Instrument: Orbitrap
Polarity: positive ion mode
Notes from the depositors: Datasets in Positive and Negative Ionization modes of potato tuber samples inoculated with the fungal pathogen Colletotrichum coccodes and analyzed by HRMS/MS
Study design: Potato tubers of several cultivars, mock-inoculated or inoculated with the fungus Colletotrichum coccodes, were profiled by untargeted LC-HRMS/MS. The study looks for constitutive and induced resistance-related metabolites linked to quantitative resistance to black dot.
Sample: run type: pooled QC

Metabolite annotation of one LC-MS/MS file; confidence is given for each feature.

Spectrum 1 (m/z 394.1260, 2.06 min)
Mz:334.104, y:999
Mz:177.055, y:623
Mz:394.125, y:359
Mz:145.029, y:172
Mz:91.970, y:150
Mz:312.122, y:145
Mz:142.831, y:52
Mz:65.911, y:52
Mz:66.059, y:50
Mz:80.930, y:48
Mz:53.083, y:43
Likely formula C20H21NO6 ([M+Na]+, ion C20H21NNaO6+). Class: Cinnamic acids and derivatives.
Candidates for C20H21NO6 [M+Na]+, with the chance of each: 0.21 COc1cc(C=CC(=O)NCC(OC(C)=O)c2ccc(O)cc2)ccc1O (in silico); 0.79 none of these
Fragment ions: 145.029 C9H5O2+; 177.055 C10H9O3+; 334.104 C18H17NNaO4+ (loss of C2H4O2); 394.125 precursor

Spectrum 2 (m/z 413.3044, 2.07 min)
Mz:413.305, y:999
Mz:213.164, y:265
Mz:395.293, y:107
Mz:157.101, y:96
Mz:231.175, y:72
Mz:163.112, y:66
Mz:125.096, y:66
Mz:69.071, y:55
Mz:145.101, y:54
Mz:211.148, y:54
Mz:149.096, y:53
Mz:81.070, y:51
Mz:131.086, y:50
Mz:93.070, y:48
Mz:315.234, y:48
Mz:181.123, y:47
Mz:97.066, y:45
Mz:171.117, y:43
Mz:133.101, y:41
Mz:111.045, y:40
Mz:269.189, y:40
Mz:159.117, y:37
Ion formula C27H41O3+; adduct and structure open.
Fragment ions: 69.071 C5H9+; 81.070 C6H9+; 93.070 C7H9+; 97.066 C6H9O+; 111.045 C6H7O2+; 125.096 C8H13O+; 131.086 C10H11+; 133.101 C10H13+; 145.101 C11H13+; 149.096 C10H13O+; 157.101 C12H13+; 159.117 C12H15+; 163.112 C11H15O+; 171.117 C13H15+; 181.123 C11H17O2+; 211.148 C16H19+; 213.164 C16H21+; 231.175 C16H23O+; 269.189 C19H25O+; 315.234 C21H31O2+ (loss of C6H10O); 395.293 C27H39O2+ (loss of H2O); 413.305 precursor

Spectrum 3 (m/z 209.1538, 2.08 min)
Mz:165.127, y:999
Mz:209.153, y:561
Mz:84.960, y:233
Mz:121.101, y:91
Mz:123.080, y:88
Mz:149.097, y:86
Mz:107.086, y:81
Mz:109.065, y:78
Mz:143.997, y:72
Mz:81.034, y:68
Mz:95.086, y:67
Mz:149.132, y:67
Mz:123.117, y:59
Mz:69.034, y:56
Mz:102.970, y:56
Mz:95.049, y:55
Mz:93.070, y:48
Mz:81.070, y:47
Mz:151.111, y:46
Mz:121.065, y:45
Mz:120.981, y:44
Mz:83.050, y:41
Ion formula C13H21O2+; adduct and structure open.
Fragment ions: 69.034 C4H5O+; 81.034 C5H5O+; 81.070 C6H9+; 83.050 C5H7O+; 93.070 C7H9+; 95.049 C6H7O+; 95.086 C7H11+; 107.086 C8H11+; 109.065 C7H9O+; 121.065 C8H9O+ (loss of C5H12O); 121.101 C9H13+ (loss of C4H8O2); 123.080 C8H11O+ (loss of C5H10O); 123.117 C9H15+ (loss of C4H6O2); 149.097 C10H13O+ (loss of C3H8O); 149.132 C11H17+ (loss of C2H4O2); 151.111 C10H15O+ (loss of C3H6O); 165.127 C11H17O+ (loss of C2H4O); 209.153 precursor
